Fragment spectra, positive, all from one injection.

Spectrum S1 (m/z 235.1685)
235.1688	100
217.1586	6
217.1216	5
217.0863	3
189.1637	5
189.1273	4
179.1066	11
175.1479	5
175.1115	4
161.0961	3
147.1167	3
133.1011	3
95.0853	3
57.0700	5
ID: The ion is best explained as C15H23O2+. Retention 27.8 min.
Peak assignments: 57.0700 = C4H9+; 95.0853 = C7H11+; 133.1011 = C10H13+; 147.1167 = C11H15+ (C4H8O2 lost); 161.0961 = C11H13O+ (C4H10O lost); 175.1115 = C12H15O+ (C3H8O lost); 175.1479 = C13H19+ (C2H4O2 lost); 179.1066 = C11H15O2+ (C4H8 lost); 189.1273 = C13H17O+ (C2H6O lost); 189.1637 = C14H21+ (CH2O2 lost); 217.1586 = C15H21O+ (H2O lost); 235.1688 = C15H23O2+ precursor

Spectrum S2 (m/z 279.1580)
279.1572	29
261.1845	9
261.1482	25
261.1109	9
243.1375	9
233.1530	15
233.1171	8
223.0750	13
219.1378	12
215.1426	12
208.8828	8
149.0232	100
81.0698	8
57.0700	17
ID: The ion is C16H23O4+. Class: Benzene and substituted derivatives. Confidence 1.00. Retention 27.9 min.
Peak assignments: 57.0700 = C4H9+; 81.0698 = C6H9+; 149.0232 = C8H5O3+; 215.1426 = C15H19O+ (CH2O2 + H2O lost); 219.1378 = C14H19O2+ (C2H4O2 lost); 233.1171 = C14H17O3+ (C2H6O lost); 233.1530 = C15H21O2+ (CH2O2 lost); 243.1375 = C16H19O2+ (2 H2O lost); 261.1482 = C16H21O3+ (H2O lost); 279.1572 = C16H23O4+ precursor

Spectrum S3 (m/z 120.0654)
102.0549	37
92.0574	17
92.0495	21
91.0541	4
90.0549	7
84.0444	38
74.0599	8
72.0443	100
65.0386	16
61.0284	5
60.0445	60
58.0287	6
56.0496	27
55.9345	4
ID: Unassigned. Retention 27.9 min.

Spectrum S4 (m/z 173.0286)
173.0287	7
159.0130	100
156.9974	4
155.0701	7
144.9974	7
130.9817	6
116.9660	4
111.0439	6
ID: Unknown. Retention 26.3 min.

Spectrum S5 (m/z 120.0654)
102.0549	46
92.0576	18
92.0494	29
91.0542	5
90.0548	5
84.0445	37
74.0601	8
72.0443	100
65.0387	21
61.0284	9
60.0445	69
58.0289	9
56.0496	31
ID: No confident match or formula. Retention 28.5 min.

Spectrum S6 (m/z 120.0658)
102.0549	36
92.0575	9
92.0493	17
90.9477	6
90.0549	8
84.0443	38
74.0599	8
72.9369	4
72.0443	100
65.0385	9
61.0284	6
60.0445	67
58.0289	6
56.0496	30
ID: C4H10NO3+; most likely C4H9NO3 as [M+H]+. No structure assigned. Confidence 0.86. Retention 26.5 min.
Chance of each structure for C4H9NO3 [M+H]+: 3-amino-2,4-dihydroxybutanal, NC(CO)C(O)C=O, p=0.34; 4-aminooxolane-2,3-diol, NC1COC(O)C1O, p=0.04; 3-(methoxyimino)propane-1,2-diol, CON=CC(O)CO, p=0.04; other, p=0.58
Peak assignments: 56.0496 = C3H6N+ (CH2O2 + H2O lost); 58.0289 = C2H4NO+ (C2H6O2 lost); 60.0445 = C2H6NO+ (C2H4O2 lost); 61.0284 = C2H5O2+ (C2H5NO lost); 72.0443 = C3H6NO+ (CH4O2 lost); 74.0599 = C3H8NO+ (CH2O2 lost); 84.0443 = C4H6NO+ (2 H2O lost); 90.0549 = C3H8NO2+ (CH2O lost); 102.0549 = C4H8NO2+ (H2O lost)

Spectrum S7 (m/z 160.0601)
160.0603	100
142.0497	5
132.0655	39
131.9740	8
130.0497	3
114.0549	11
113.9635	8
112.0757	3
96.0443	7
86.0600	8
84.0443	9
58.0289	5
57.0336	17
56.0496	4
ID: The ion is C6H10NO4+. Confidence 0.95. Retention 29.6 min.
Peak assignments: 56.0496 = C3H6N+; 57.0336 = C3H5O+; 58.0289 = C2H4NO+; 84.0443 = C4H6NO+ (C2H4O3 lost); 86.0600 = C4H8NO+ (C2H2O3 lost); 96.0443 = C5H6NO+ (CH2O2 + H2O lost); 114.0549 = C5H8NO2+ (CH2O2 lost); 130.0497 = C5H8NO3+ (CH2O lost); 132.0655 = C5H10NO3+ (CO lost); 142.0497 = C6H8NO3+ (H2O lost); 160.0603 = C6H10NO4+ precursor

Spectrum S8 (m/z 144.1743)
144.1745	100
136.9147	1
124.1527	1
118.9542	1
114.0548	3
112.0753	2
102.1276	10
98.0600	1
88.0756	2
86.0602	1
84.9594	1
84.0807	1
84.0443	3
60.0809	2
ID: C9H22N+; most likely C9H21N as [M+H]+. No structure assigned. Class: Organonitrogen compounds. Confidence 0.98. Retention 26.2 min.
Chance of each structure for C9H21N [M+H]+: Tripropylamine, CCCN(CCC)CCC, p=0.58; other, p=0.42
Peak assignments: 60.0809 = C3H10N+ (C6H12 lost); 102.1276 = C6H16N+ (C3H6 lost); 144.1745 = C9H22N+ precursor

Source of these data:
Mass spectrometer: Q Exactive HF
Material: river surface water
Method: LC-HRMS Q Exactive HF, positive mode
Extract: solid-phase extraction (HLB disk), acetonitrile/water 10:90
Setting: river, Luxembourg monitoring
Dataset: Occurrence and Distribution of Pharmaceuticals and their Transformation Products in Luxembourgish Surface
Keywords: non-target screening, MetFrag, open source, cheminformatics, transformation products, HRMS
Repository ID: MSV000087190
